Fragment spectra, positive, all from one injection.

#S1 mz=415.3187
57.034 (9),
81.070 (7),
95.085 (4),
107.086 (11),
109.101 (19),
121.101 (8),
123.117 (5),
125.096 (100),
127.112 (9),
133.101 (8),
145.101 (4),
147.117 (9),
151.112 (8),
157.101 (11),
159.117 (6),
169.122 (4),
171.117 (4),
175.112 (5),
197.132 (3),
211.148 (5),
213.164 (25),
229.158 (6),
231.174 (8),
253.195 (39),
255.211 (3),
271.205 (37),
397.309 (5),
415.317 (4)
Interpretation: Ion formula C27H43O3+; adduct and structure open. Retention time: 348 s.
Peak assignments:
- 57.034 = C3H5O+
- 81.070 = C6H9+
- 107.086 = C8H11+
- 109.101 = C8H13+
- 121.101 = C9H13+
- 123.117 = C9H15+
- 125.096 = C8H13O+
- 127.112 = C8H15O+
- 133.101 = C10H13+
- 147.117 = C11H15+
- 151.112 = C10H15O+
- 157.101 = C12H13+
- 159.117 = C12H15+
- 171.117 = C13H15+
- 175.112 = C12H15O+
- 211.148 = C16H19+
- 213.164 = C16H21+
- 229.158 = C16H21O+ (C11H22O2 lost)
- 231.174 = C16H23O+ (C11H20O2 lost)
- 253.195 = C19H25+ (C8H18O3 lost)
- 271.205 = C19H27O+ (C8H16O2 lost)
- 397.309 = C27H41O2+ (H2O lost)
- 415.317 = precursor
Chance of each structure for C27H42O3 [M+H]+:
- Pseudodiosgenin, CC1=C(CCC(C)CO)OC2CC3C4CC=C5CC(O)CCC5(C)C4CCC3(C)C12: 5%
- CC1CCC2(OC1)OC1CC3C4CC=C5CC(O)CCC5(C)C4CCC3C1(C)C2C: 5%
- not listed: 90%

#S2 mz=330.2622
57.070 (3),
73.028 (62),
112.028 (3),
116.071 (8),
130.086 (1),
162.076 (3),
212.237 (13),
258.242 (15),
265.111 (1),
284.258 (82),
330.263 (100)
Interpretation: Ion formula C18H36NO4+; adduct and structure open. Retention time: 347 s.
Peak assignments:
- 73.028 = C3H5O2+
- 116.071 = C5H10NO2+
- 212.237 = C14H30N+ (C4H6O4 lost)
- 258.242 = C15H32NO2+ (C3H4O2 lost)
- 284.258 = C17H34NO2+ (CH2O2 lost)
- 330.263 = precursor

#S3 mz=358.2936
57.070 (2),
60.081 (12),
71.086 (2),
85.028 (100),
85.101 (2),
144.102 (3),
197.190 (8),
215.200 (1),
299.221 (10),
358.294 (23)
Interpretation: acylcarnitine; CAR 13:0; C20H39NO4; [M+H]+. Retention time: 349 s.
Peak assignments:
- 60.081 = C3H10N+
- 85.028 = C4H5O2+
- 197.190 = C13H25O+ (C7H15NO3 lost)
- 299.221 = C17H31O4+ (C3H9N lost)
- 358.294 = precursor

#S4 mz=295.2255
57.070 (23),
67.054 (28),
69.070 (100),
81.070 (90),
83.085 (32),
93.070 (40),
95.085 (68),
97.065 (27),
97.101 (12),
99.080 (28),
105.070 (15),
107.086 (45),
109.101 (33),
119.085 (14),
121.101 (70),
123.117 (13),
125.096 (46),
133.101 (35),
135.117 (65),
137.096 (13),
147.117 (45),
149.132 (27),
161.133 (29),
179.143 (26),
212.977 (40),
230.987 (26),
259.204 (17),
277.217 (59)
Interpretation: Ion formula C18H31O3+; adduct and structure open. Retention time: 346 s.
Peak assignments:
- 57.070 = C4H9+
- 67.054 = C5H7+
- 69.070 = C5H9+
- 81.070 = C6H9+
- 83.085 = C6H11+
- 93.070 = C7H9+
- 95.085 = C7H11+
- 97.065 = C6H9O+ (C12H22O2 lost)
- 97.101 = C7H13+ (C11H18O3 lost)
- 99.080 = C6H11O+ (C12H20O2 lost)
- 105.070 = C8H9+ (C10H22O3 lost)
- 107.086 = C8H11+ (C10H20O3 lost)
- 109.101 = C8H13+ (C10H18O3 lost)
- 119.085 = C9H11+ (C9H20O3 lost)
- 121.101 = C9H13+ (C9H18O3 lost)
- 123.117 = C9H15+ (C9H16O3 lost)
- 125.096 = C8H13O+ (C10H18O2 lost)
- 133.101 = C10H13+ (C8H18O3 lost)
- 135.117 = C10H15+ (C8H16O3 lost)
- 137.096 = C9H13O+ (C9H18O2 lost)
- 147.117 = C11H15+ (C7H16O3 lost)
- 149.132 = C11H17+ (C7H14O3 lost)
- 161.133 = C12H17+ (C6H14O3 lost)
- 179.143 = C12H19O+ (C6H12O2 lost)

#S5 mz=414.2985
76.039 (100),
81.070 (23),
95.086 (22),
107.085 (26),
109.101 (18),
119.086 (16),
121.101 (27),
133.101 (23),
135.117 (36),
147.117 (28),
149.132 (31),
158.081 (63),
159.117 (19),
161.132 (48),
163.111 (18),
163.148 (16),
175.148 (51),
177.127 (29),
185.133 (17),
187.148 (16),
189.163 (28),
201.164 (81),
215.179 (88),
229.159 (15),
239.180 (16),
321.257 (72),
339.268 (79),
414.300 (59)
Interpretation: Ion formula C26H40NO3+; adduct and structure open. Likely class: Steroids and steroid derivatives. Retention time: 342 s.
Peak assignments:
- 76.039 = C2H6NO2+
- 81.070 = C6H9+
- 95.086 = C7H11+
- 107.085 = C8H11+
- 109.101 = C8H13+
- 119.086 = C9H11+
- 121.101 = C9H13+
- 133.101 = C10H13+
- 135.117 = C10H15+
- 147.117 = C11H15+
- 149.132 = C11H17+
- 158.081 = C7H12NO3+
- 159.117 = C12H15+
- 161.132 = C12H17+
- 163.111 = C11H15O+
- 163.148 = C12H19+
- 175.148 = C13H19+
- 177.127 = C12H17O+
- 185.133 = C14H17+
- 187.148 = C14H19+
- 189.163 = C14H21+
- 201.164 = C15H21+
- 215.179 = C16H23+ (C10H17NO3 lost)
- 229.159 = C16H21O+ (C10H19NO2 lost)
- 239.180 = C18H23+ (C8H17NO3 lost)
- 321.257 = C24H33+ (C2H7NO3 lost)
- 339.268 = C24H35O+ (C2H5NO2 lost)
- 414.300 = precursor

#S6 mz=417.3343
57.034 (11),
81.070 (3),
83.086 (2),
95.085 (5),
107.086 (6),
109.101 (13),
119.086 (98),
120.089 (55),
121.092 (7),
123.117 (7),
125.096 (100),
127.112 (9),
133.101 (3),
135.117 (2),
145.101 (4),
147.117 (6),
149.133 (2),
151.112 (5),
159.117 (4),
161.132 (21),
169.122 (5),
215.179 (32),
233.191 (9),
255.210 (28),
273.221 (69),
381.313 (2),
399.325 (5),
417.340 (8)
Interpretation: Ion formula C27H45O3+; adduct and structure open. Retention time: 356 s.
Peak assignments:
- 57.034 = C3H5O+
- 95.085 = C7H11+
- 107.086 = C8H11+
- 109.101 = C8H13+
- 119.086 = C9H11+
- 123.117 = C9H15+
- 125.096 = C8H13O+
- 127.112 = C8H15O+
- 147.117 = C11H15+
- 151.112 = C10H15O+
- 159.117 = C12H15+
- 161.132 = C12H17+
- 169.122 = C10H17O2+
- 215.179 = C16H23+
- 233.191 = C16H25O+ (C11H20O2 lost)
- 255.210 = C19H27+ (C8H18O3 lost)
- 273.221 = C19H29O+ (C8H16O2 lost)
- 399.325 = C27H43O2+ (H2O lost)
- 417.340 = precursor

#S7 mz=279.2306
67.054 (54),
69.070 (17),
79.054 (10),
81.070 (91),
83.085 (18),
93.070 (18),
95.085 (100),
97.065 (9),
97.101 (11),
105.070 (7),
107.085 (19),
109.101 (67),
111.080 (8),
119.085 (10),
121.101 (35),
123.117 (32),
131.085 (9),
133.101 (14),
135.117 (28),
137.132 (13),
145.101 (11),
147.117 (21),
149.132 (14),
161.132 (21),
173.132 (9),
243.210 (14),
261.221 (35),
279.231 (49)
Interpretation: Ion formula C18H31O2+; adduct and structure open. Retention time: 358 s.
Peak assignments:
- 67.054 = C5H7+
- 69.070 = C5H9+
- 79.054 = C6H7+
- 81.070 = C6H9+ (C12H22O2 lost)
- 83.085 = C6H11+ (C12H20O2 lost)
- 93.070 = C7H9+ (C11H22O2 lost)
- 95.085 = C7H11+ (C11H20O2 lost)
- 97.065 = C6H9O+ (C12H22O lost)
- 97.101 = C7H13+ (C11H18O2 lost)
- 105.070 = C8H9+ (C10H22O2 lost)
- 107.085 = C8H11+ (C10H20O2 lost)
- 109.101 = C8H13+ (C10H18O2 lost)
- 111.080 = C7H11O+ (C11H20O lost)
- 119.085 = C9H11+ (C9H20O2 lost)
- 121.101 = C9H13+ (C9H18O2 lost)
- 123.117 = C9H15+ (C9H16O2 lost)
- 131.085 = C10H11+ (C8H20O2 lost)
- 133.101 = C10H13+ (C8H18O2 lost)
- 135.117 = C10H15+ (C8H16O2 lost)
- 137.132 = C10H17+ (C8H14O2 lost)
- 145.101 = C11H13+ (C7H18O2 lost)
- 147.117 = C11H15+ (C7H16O2 lost)
- 149.132 = C11H17+ (C7H14O2 lost)
- 161.132 = C12H17+ (C6H14O2 lost)
- 243.210 = C18H27+ (2 H2O lost)
- 261.221 = C18H29O+ (H2O lost)
- 279.231 = precursor

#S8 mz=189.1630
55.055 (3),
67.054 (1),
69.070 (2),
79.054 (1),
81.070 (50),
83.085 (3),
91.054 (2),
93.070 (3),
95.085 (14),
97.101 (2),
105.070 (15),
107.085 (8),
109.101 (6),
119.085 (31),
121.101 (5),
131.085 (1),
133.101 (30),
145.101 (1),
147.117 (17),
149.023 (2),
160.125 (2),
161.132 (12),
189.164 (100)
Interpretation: Ion formula C14H21+; adduct and structure open. Retention time: 352 s.
Peak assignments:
- 55.055 = C4H7+ (C10H14 lost)
- 69.070 = C5H9+ (C9H12 lost)
- 81.070 = C6H9+ (C8H12 lost)
- 83.085 = C6H11+ (C8H10 lost)
- 93.070 = C7H9+ (C7H12 lost)
- 95.085 = C7H11+ (C7H10 lost)
- 105.070 = C8H9+ (C6H12 lost)
- 107.085 = C8H11+ (C6H10 lost)
- 109.101 = C8H13+ (C6H8 lost)
- 119.085 = C9H11+ (C5H10 lost)
- 121.101 = C9H13+ (C5H8 lost)
- 133.101 = C10H13+ (C4H8 lost)
- 147.117 = C11H15+ (C3H6 lost)
- 161.132 = C12H17+ (C2H4 lost)
- 189.164 = precursor

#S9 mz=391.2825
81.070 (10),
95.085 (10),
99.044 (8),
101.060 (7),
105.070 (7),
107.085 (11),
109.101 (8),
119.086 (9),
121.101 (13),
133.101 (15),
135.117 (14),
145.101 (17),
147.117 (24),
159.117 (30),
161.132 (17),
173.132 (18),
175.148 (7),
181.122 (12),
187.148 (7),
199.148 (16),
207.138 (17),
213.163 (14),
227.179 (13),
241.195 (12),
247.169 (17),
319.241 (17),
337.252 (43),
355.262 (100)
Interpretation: Likely formula C24H38O4 ([M+H]+, ion C24H39O4+). Likely class: Steroids and steroid derivatives. Retention time: 352 s.
Peak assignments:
- 81.070 = C6H9+
- 95.085 = C7H11+
- 99.044 = C5H7O2+
- 101.060 = C5H9O2+
- 105.070 = C8H9+
- 107.085 = C8H11+
- 109.101 = C8H13+
- 119.086 = C9H11+
- 121.101 = C9H13+
- 133.101 = C10H13+
- 135.117 = C10H15+
- 145.101 = C11H13+
- 147.117 = C11H15+
- 159.117 = C12H15+
- 161.132 = C12H17+
- 173.132 = C13H17+
- 175.148 = C13H19+
- 181.122 = C11H17O2+
- 187.148 = C14H19+
- 199.148 = C15H19+ (C9H20O4 lost)
- 207.138 = C13H19O2+ (C11H20O2 lost)
- 213.163 = C16H21+ (C8H18O4 lost)
- 227.179 = C17H23+ (C7H16O4 lost)
- 241.195 = C18H25+ (C6H14O4 lost)
- 247.169 = C16H23O2+ (C8H16O2 lost)
- 319.241 = C24H31+ (H8O4 lost)
- 337.252 = C24H33O+ (3 H2O lost)
- 355.262 = C24H35O2+ (2 H2O lost)
Chance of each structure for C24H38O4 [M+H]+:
- CC(CCC(=O)O)C1CCC2C3CC(=O)C4CC(O)CCC4(C)C3CCC12C: 9%
- 3beta,7beta-Dihydroxychol-5-en-24-oic Acid, CC(CCC(=O)O)C1CCC2C3C(O)C=C4CC(O)CCC4(C)C3CCC12C: 5%
- not listed: 86%

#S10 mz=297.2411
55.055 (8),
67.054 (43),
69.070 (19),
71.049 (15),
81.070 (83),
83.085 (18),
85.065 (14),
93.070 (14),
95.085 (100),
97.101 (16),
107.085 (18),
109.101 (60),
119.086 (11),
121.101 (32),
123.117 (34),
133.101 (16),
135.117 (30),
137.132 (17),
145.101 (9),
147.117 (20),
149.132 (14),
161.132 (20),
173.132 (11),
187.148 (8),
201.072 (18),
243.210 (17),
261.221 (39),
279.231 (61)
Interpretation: Ion formula C18H33O3+; adduct and structure open. Retention time: 358 s.
Peak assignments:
- 55.055 = C4H7+
- 67.054 = C5H7+
- 69.070 = C5H9+
- 71.049 = C4H7O+
- 81.070 = C6H9+
- 83.085 = C6H11+
- 85.065 = C5H9O+
- 93.070 = C7H9+
- 95.085 = C7H11+
- 97.101 = C7H13+
- 107.085 = C8H11+ (C10H22O3 lost)
- 109.101 = C8H13+ (C10H20O3 lost)
- 119.086 = C9H11+ (C9H22O3 lost)
- 121.101 = C9H13+ (C9H20O3 lost)
- 123.117 = C9H15+ (C9H18O3 lost)
- 133.101 = C10H13+ (C8H20O3 lost)
- 135.117 = C10H15+ (C8H18O3 lost)
- 137.132 = C10H17+ (C8H16O3 lost)
- 145.101 = C11H13+ (C7H20O3 lost)
- 147.117 = C11H15+ (C7H18O3 lost)
- 149.132 = C11H17+ (C7H16O3 lost)
- 161.132 = C12H17+ (C6H16O3 lost)
- 243.210 = C18H27+ (3 H2O lost)
- 261.221 = C18H29O+ (2 H2O lost)
- 279.231 = C18H31O2+ (H2O lost)

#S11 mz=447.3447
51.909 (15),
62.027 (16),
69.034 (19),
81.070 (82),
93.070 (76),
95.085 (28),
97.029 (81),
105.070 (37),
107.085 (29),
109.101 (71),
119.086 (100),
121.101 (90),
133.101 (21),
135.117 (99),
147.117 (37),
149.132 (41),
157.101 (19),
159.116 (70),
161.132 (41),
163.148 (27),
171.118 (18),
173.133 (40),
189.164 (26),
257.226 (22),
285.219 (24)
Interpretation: Likely formula C28H46O4 ([M+H]+, ion C28H47O4+). Retention time: 349 s.
Peak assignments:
- 69.034 = C4H5O+
- 81.070 = C6H9+
- 93.070 = C7H9+
- 95.085 = C7H11+
- 97.029 = C5H5O2+
- 105.070 = C8H9+
- 107.085 = C8H11+
- 109.101 = C8H13+
- 119.086 = C9H11+
- 121.101 = C9H13+
- 133.101 = C10H13+
- 135.117 = C10H15+
- 147.117 = C11H15+
- 149.132 = C11H17+
- 157.101 = C12H13+
- 159.116 = C12H15+
- 161.132 = C12H17+
- 163.148 = C12H19+
- 173.133 = C13H17+
- 189.164 = C14H21+
- 257.226 = C19H29+ (C9H18O4 lost)
Chance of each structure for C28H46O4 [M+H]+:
- CCCCCC=CCC=CCC=CCC=CCCCC(=O)OC(CCCCC)CC(=O)O: 7%
- CC(CCC(=O)OCC=CCO)C1CCC2C3CCC4CC(O)CCC4(C)C3CCC12C: 7%
- CC(CCC(=O)OCC=CCO)C1CCC2C3C(O)CC4CCCCC4(C)C3CCC12C: 7%
- 7-octanoyloxyicosa-8,11,14,17-tetraenoic acid, CCC=CCC=CCC=CCC=CC(CCCCCC(=O)O)OC(=O)CCCCCCC: 6%
- not listed: 73%

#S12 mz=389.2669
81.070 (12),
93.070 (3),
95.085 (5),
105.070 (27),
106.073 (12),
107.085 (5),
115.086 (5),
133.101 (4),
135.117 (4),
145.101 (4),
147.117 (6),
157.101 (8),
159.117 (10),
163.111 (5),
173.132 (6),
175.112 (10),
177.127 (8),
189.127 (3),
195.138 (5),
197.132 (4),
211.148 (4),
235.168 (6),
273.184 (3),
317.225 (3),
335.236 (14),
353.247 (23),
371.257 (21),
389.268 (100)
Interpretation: Ion formula C24H37O4+; adduct and structure open. Likely class: Steroids and steroid derivatives. Retention time: 344 s.
Peak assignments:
- 81.070 = C6H9+
- 93.070 = C7H9+
- 95.085 = C7H11+
- 105.070 = C8H9+
- 107.085 = C8H11+
- 133.101 = C10H13+
- 135.117 = C10H15+
- 145.101 = C11H13+
- 147.117 = C11H15+
- 157.101 = C12H13+
- 159.117 = C12H15+
- 163.111 = C11H15O+
- 173.132 = C13H17+
- 175.112 = C12H15O+
- 177.127 = C12H17O+
- 189.127 = C13H17O+
- 195.138 = C12H19O2+ (C12H18O2 lost)
- 197.132 = C15H17+ (C9H20O4 lost)
- 211.148 = C16H19+ (C8H18O4 lost)
- 235.168 = C15H23O2+ (C9H14O2 lost)
- 273.184 = C18H25O2+ (C6H12O2 lost)
- 335.236 = C24H31O+ (3 H2O lost)
- 353.247 = C24H33O2+ (2 H2O lost)
- 371.257 = C24H35O3+ (H2O lost)
- 389.268 = precursor
Chance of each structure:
- 3beta-Hydroxy-7-oxochol-5-en-24-oic Acid, CC(CCC(=O)O)C1CCC2C3C(=O)C=C4CC(O)CCC4(C)C3CCC12C as [M+H]+: 44%
- CC(CCC(=O)O)C1CCC2C3C(=O)C(O)C4CC(O)CCC4(C)C3CCC12C as [M+H-H2O]+: 22%
- 3beta-Hydroxy-11-oxo-5beta-chol-8-en-24-oic Acid, CC(CCC(=O)O)C1CCC2C3=C(C(=O)CC21C)C1(C)CCC(O)CC1CC3 as [M+H]+: 7%
- 3,6-Diketocholanic acid, CC(CCC(=O)O)C1CCC2C3CC(=O)C4CC(=O)CCC4(C)C3CCC12C as [M+H]+: 6%
- not listed: 21%

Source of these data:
Species: Ursus thibetanus
Instrument: Q Exactive
Preparation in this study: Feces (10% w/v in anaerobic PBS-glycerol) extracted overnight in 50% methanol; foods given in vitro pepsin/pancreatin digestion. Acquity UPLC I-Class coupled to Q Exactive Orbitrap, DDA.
Method: LC-MS/MS, Q Exactive, DDA
Material: feces
Extract: 50% methanol
Title: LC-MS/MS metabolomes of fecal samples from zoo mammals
Tags: Feces
Accession: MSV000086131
